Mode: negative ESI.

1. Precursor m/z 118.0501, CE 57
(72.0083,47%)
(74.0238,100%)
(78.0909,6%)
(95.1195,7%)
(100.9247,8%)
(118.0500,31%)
C4H9NO3, seen as [M-H]-; assigned to threonine, CC(O)C(N)C(=O)O. Likely class: Carboxylic acids and derivatives. Retention 2.8 min.
Ranked candidates for C4H9NO3 [M-H]-: threonine, CC(O)C(N)C(=O)O: 0.93; something else: 0.07
Annotated peaks: 118.0500 = C4H8NO3- (precursor); 74.0238 = C2H4NO2- glycinate; 72.0083 = C2H2NO2- (loss of C2H6O)

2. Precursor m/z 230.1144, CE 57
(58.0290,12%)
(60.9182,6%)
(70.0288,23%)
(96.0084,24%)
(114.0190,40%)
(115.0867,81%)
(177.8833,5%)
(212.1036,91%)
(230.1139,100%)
The ion is C9H16N3O4-. Retention 2.8 min.
Annotated peaks: 230.1139 = C9H16N3O4- (precursor); 212.1036 = C9H14N3O3- (loss of H2O); 115.0867 = C5H11N2O- (loss of C4H5NO3); 114.0190 = C4H4NO3- (loss of C5H12N2O); 96.0084 = C4H2NO2- (loss of C5H14N2O2); 70.0288 = C3H4NO- (loss of C6H12N2O3); 58.0290 = C2H4NO- (loss of C7H12N2O3)

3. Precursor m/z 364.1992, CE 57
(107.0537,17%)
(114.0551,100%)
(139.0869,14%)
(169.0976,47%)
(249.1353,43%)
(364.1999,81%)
The ion is C17H26N5O4-. Retention 2.8 min.
Annotated peaks: 364.1999 = C17H26N5O4- (precursor); 169.0976 = C8H13N2O2- (loss of C9H13N3O2); 139.0869 = C7H11N2O-; 114.0551 = C5H8NO2-

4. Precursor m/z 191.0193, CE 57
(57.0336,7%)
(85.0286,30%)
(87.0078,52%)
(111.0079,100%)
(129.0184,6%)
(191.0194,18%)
Putatively Citric acid (C6H8O7, [M-H]-): C(=O)(O)CC(O)(CC(=O)O)C(=O)O. Retention 2.8 min.
Annotated peaks: 191.0194 = C6H7O7- (precursor); 129.0184 = C5H5O4- (loss of CH2O3); 111.0079 = C5H3O3- (loss of CH4O4); 87.0078 = C3H3O3- (loss of C3H4O4); 85.0286 = C4H5O2- (loss of C2H2O5); 57.0336 = C3H5O- (loss of C3H2O6)

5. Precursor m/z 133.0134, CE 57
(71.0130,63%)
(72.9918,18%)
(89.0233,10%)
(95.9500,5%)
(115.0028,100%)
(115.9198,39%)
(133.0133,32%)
The ion is C4H5O5-. Retention 2.8 min.
Annotated peaks: 133.0133 = C4H5O5- (precursor); 115.0028 = C4H3O4- (loss of H2O); 89.0233 = C3H5O3- (loss of CO2); 72.9918 = C2HO3- (loss of C2H4O2); 71.0130 = C3H3O2- (loss of CH2O3)

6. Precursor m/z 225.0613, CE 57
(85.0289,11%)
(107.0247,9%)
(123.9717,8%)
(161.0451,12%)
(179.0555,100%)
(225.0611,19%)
The ion is C7H13O8-. Retention 2.8 min.
Annotated peaks: 225.0611 = C7H13O8- (precursor); 179.0555 = C6H11O6- (loss of CH2O2); 161.0451 = C6H9O5- (loss of CH2O2 + H2O); 85.0289 = C4H5O2- (loss of C3H8O6)

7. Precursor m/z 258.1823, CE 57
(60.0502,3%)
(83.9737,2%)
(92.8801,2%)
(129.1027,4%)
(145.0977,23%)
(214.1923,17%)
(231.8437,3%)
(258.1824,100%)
Likely formula C12H25N3O3 ([M-H]-, ion C12H24N3O3-). Retention 2.9 min.
Ranked candidates for C12H25N3O3 [M-H]-: isoleucyl-lysine, CCC(C)C(N)C(=O)NC(CCCCN)C(=O)O: 0.19; leucyllysine, CC(C)CC(N)C(=O)NC(CCCCN)C(=O)O: 0.12; 2-amino-6-(6-aminohexanoylamino)hexanoic acid, NCCCCCC(=O)NCCCCC(N)C(=O)O: 0.04; something else: 0.65
Annotated peaks: 258.1824 = C12H24N3O3- (precursor); 214.1923 = C11H24N3O- (loss of CO2); 145.0977 = C6H13N2O2- (loss of C6H11NO); 129.1027 = C6H13N2O- (loss of C6H11NO2)

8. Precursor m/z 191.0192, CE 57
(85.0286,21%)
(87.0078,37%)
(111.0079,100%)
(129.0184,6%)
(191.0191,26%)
Putatively Citric acid (C6H8O7, [M-H]-): O=C(O)CC(O)(CC(=O)O)C(=O)O. Retention 2.9 min.
Annotated peaks: 191.0191 = C6H7O7- (precursor); 129.0184 = C5H5O4- (loss of CH2O3); 111.0079 = C5H3O3- (loss of CH4O4); 87.0078 = C3H3O3- (loss of C3H4O4); 85.0286 = C4H5O2- (loss of C2H2O5)

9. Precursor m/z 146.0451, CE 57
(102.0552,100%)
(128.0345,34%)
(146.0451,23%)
The ion is C5H8NO4-. Possibly formed in the source. Retention 2.9 min.
Annotated peaks: 146.0451 = C5H8NO4- (precursor); 128.0345 = C5H6NO3- (loss of H2O); 102.0552 = C4H8NO2- (loss of CO2)

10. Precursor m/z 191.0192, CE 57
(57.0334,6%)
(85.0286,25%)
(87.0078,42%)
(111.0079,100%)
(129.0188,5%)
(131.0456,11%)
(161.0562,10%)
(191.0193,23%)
C6H8O7, seen as [M-H]-. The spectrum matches Citric acid, O=C(O)CC(O)(CC(=O)O)C(=O)O (MSI level 2). Regioisomers cannot be ruled out by MS2. Retention 3.0 min.
Annotated peaks: 191.0193 = C6H7O7- (precursor); 129.0188 = C5H5O4- (loss of CH2O3); 111.0079 = C5H3O3- (loss of CH4O4); 87.0078 = C3H3O3- (loss of C3H4O4); 85.0286 = C4H5O2- (loss of C2H2O5); 57.0334 = C3H5O- (loss of C3H2O6)

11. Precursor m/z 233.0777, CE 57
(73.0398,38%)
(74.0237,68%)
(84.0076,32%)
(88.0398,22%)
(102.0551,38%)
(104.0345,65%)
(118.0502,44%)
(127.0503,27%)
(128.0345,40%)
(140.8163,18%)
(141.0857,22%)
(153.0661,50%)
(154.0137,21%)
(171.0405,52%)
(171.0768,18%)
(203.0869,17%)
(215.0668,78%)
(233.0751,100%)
Likely formula C8H14N2O6 ([M-H]-, ion C8H13N2O6-). Retention 3.0 min.
Ranked candidates for C8H14N2O6 [M-H]-: aspartylthreonine, CC(O)C(NC(=O)C(N)CC(=O)O)C(=O)O: 0.35; H-glu-ser-oh, NC(CCC(=O)O)C(=O)NC(CO)C(=O)O: 0.04; beta-aspartyl-threonine, CC(O)C(NC(=O)CC(N)C(=O)O)C(=O)O: 0.03; something else: 0.58
Annotated peaks: 233.0751 = C8H13N2O6- (precursor); 215.0668 = C8H11N2O5- (loss of H2O); 171.0768 = C7H11N2O3- (loss of CH2O3); 171.0405 = C6H7N2O4- (loss of C2H6O2); 154.0137 = C6H4NO4- (loss of C2H9NO2); 153.0661 = C7H9N2O2- (loss of CH4O4); 128.0345 = C5H6NO3- (loss of C3H7NO3); 127.0503 = C5H7N2O2- (loss of C3H6O4); 118.0502 = C4H8NO3- (loss of C4H5NO3); 104.0345 = C3H6NO3- (loss of C5H7NO3); 102.0551 = C4H8NO2- (loss of C4H5NO4); 88.0398 = C3H6NO2- (loss of C5H7NO4); 84.0076 = C3H2NO2- (loss of C5H11NO4); 74.0237 = C2H4NO2- (loss of C6H9NO4); 73.0398 = C2H5N2O- (loss of C6H8O5)

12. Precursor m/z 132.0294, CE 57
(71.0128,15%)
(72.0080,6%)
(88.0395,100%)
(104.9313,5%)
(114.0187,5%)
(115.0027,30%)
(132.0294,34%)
The ion is C4H6NO4-. Likely class: Carboxylic acids and derivatives. Possibly formed in the source. Retention 3.0 min.
Annotated peaks: 132.0294 = C4H6NO4- (precursor); 115.0027 = C4H3O4- (loss of NH3); 114.0187 = C4H4NO3- (loss of H2O); 88.0395 = C3H6NO2- (loss of CO2); 72.0080 = C2H2NO2- (loss of C2H4O2); 71.0128 = C3H3O2- (loss of CH3NO2)

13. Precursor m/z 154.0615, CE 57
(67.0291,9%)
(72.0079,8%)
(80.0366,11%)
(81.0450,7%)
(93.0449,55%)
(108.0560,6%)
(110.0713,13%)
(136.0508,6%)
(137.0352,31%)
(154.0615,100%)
Level 2: histidine | C6H9N3O2 | [M-H]- | C(=O)(O)C(N)Cc1cnc[nH]1. Retention 3.0 min.
Annotated peaks: 154.0615 = C6H8N3O2- (precursor); 137.0352 = C6H5N2O2- (loss of NH3); 136.0508 = C6H6N3O- (loss of H2O); 110.0713 = C5H8N3- (loss of CO2); 108.0560 = C5H6N3- (loss of CH2O2); 93.0449 = C5H5N2- (loss of CH3NO2); 81.0450 = C4H5N2- (loss of C2H3NO2); 72.0079 = C2H2NO2- (loss of C4H6N2); 67.0291 = C3H3N2- (loss of C3H5NO2)

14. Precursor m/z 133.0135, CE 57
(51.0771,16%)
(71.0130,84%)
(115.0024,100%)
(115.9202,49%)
The ion is C4H5O5-. Retention 3.0 min.
Annotated peaks: 115.0024 = C4H3O4- (loss of H2O); 71.0130 = C3H3O2- (loss of CH2O3)

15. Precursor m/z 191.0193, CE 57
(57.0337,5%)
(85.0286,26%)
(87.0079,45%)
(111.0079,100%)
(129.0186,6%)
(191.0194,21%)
C6H8O7, seen as [M-H]-. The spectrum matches Citric acid, O=C(O)CC(O)(CC(=O)O)C(=O)O (MSI level 2). Retention 3.0 min.
Annotated peaks: 191.0194 = C6H7O7- (precursor); 129.0186 = C5H5O4- (loss of CH2O3); 111.0079 = C5H3O3- (loss of CH4O4); 87.0079 = C3H3O3- (loss of C3H4O4); 85.0286 = C4H5O2- (loss of C2H2O5); 57.0337 = C3H5O- (loss of C3H2O6)

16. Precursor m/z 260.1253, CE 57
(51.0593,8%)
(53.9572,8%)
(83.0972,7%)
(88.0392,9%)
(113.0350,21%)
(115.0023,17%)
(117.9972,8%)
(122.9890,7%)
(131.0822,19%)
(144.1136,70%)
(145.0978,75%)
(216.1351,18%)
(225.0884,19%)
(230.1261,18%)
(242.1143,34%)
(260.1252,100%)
Likely formula C10H19N3O5 ([M-H]-, ion C10H18N3O5-). Likely class: Carboxylic acids and derivatives. Retention 3.0 min.
Ranked candidates for C10H19N3O5 [M-H]-: Alpha-Aspartyl-lysine, NCCCCC(NC(=O)C(N)CC(=O)O)C(=O)O: 0.30; H-Lys-Asp-OH, NCCCCC(N)C(=O)NC(CC(=O)O)C(=O)O: 0.06; NC(CCCCNC(=O)C(N)CC(=O)O)C(=O)O: 0.05; something else: 0.59
Annotated peaks: 260.1252 = C10H18N3O5- (precursor); 242.1143 = C10H16N3O4- (loss of H2O); 225.0884 = C10H13N2O4- (loss of H2O + NH3); 216.1351 = C9H18N3O3- (loss of CO2); 145.0978 = C6H13N2O2- (loss of C4H5NO3); 144.1136 = C6H14N3O- (loss of C4H4O4); 131.0822 = C5H11N2O2- (loss of C5H7NO3); 115.0023 = C4H3O4- (loss of C6H15N3O); 113.0350 = C4H5N2O2- (loss of C6H13NO3); 88.0392 = C3H6NO2- (loss of C7H12N2O3)

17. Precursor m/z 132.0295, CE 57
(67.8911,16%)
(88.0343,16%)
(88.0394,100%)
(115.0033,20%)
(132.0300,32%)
The ion is C4H6NO4-. Possibly formed in the source. Retention 3.0 min.
Annotated peaks: 132.0300 = C4H6NO4- (precursor); 115.0033 = C4H3O4- (loss of NH3); 88.0394 = C3H6NO2- (loss of CO2)

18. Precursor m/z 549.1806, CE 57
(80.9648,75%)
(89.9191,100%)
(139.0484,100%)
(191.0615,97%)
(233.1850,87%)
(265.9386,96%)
Unknown. Retention 3.1 min.

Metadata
MS platform: Thermo Q Exactive HF hybrid Orbitrap
Preparation in this study: Drugs (64 mM DMSO stocks) added to BHI at 20 µM; supernatant 20 µL extracted; HILIC (BEH Amide), Q Exactive HF, ESI+ and ESI-, full MS-ddMS2, 60-900 m/z; MS-DIAL.
Run details: material: bacterial growth medium; treatment: vehicle (DMSO); medium: Brain Heart Infusion; run type: medium control; dose: 20 µM
Title: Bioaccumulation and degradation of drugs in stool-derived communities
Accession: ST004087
